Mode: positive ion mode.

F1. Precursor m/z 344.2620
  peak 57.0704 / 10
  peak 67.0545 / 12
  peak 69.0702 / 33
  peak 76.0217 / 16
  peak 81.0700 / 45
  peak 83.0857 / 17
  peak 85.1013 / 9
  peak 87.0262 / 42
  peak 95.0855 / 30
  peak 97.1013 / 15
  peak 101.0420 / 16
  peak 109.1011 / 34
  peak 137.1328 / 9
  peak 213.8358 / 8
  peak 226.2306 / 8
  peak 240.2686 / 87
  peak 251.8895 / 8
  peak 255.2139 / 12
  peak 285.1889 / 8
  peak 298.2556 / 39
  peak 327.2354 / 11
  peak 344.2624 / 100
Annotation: C19H38NO2S+; most likely C19H37NO2S as [M+H]+. No structure assigned. Class: Carboxylic acids and derivatives. It comes off at 7.0 min.
Peak formulas, by exact mass: 57.0704 C4H9+ | 67.0545 C5H7+ | 69.0702 C5H9+ | 76.0217 C2H6NS+ | 81.0700 C6H9+ | 83.0857 C6H11+ | 85.1013 C6H13+ | 87.0262 C4H7S+ | 95.0855 C7H11+ | 97.1013 C7H13+ | 101.0420 C5H9S+ | 109.1011 C8H13+ | 137.1328 C10H17+ | 240.2686 C16H34N+ (C3H4O2S lost) | 255.2139 C16H31S+ (C3H7NO2 lost) | 285.1889 C16H29O2S+ (C3H9N lost) | 298.2556 C18H36NS+ (CH2O2 lost) | 327.2354 C19H35O2S+ (NH3 lost) | 344.2624 C19H38NO2S+ precursor
Candidates for C19H37NO2S [M+H]+, with the chance of each: 21% CCCCCCCCCCCCCCCC1NC(C(=O)O)CS1 (in silico) | 79% other

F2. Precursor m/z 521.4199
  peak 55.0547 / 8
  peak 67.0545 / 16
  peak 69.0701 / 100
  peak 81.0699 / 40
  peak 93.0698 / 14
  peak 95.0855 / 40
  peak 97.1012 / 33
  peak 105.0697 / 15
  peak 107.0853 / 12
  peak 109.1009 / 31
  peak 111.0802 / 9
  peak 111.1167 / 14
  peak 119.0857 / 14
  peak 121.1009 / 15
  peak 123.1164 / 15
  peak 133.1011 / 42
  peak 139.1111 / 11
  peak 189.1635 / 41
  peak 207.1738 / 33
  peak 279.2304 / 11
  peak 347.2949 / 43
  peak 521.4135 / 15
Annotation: Ion formula C32H57O5+; adduct and structure open. It comes off at 7.3 min.
Peak formulas, by exact mass: 55.0547 C4H7+ | 67.0545 C5H7+ | 69.0701 C5H9+ | 81.0699 C6H9+ | 93.0698 C7H9+ | 95.0855 C7H11+ | 97.1012 C7H13+ | 105.0697 C8H9+ | 107.0853 C8H11+ | 109.1009 C8H13+ | 111.0802 C7H11O+ | 111.1167 C8H15+ | 119.0857 C9H11+ | 121.1009 C9H13+ | 123.1164 C9H15+ | 133.1011 C10H13+ | 139.1111 C9H15O+ | 189.1635 C14H21+ | 207.1738 C14H23O+ | 347.2949 C23H39O2+ (C9H18O3 lost) | 521.4135 C32H57O5+ precursor

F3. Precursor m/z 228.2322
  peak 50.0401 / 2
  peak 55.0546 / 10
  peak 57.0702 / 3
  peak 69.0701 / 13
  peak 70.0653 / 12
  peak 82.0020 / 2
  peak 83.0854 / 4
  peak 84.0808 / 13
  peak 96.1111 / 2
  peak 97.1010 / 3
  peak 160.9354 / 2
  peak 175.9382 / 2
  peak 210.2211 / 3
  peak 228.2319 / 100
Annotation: Ion formula C14H30NO+; adduct and structure open. It comes off at 7.8 min.
Peak formulas, by exact mass: 55.0546 C4H7+ (C10H23NO lost) | 57.0702 C4H9+ (C10H21NO lost) | 69.0701 C5H9+ (C9H21NO lost) | 70.0653 C4H8N+ (C10H22O lost) | 83.0854 C6H11+ (C8H19NO lost) | 84.0808 C5H10N+ (C9H20O lost) | 97.1010 C7H13+ (C7H17NO lost) | 210.2211 C14H28N+ (H2O lost) | 228.2319 C14H30NO+ precursor

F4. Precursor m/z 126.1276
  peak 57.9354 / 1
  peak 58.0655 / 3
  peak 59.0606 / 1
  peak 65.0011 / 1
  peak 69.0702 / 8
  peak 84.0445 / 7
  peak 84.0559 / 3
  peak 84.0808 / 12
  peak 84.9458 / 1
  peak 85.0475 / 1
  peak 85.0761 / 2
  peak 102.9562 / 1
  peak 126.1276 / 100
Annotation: Ion formula C8H16N+; adduct and structure open. It comes off at 9.4 min.
Peak formulas, by exact mass: 58.0655 C3H8N+ (C5H8 lost) | 69.0702 C5H9+ (C3H7N lost) | 84.0808 C5H10N+ (C3H6 lost) | 126.1276 C8H16N+ precursor

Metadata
Organism or sample type: Homo sapiens
Mass spectrometer: Q Exactive
This injection: material: blood plasma; clinical group: sleep deprivation; extract: methanol-water (4:1); time: Visit1; method: C18 positive mode Q Exactive; sampling clock time: 11:15
Project: ONR Primary - Human-Plasma
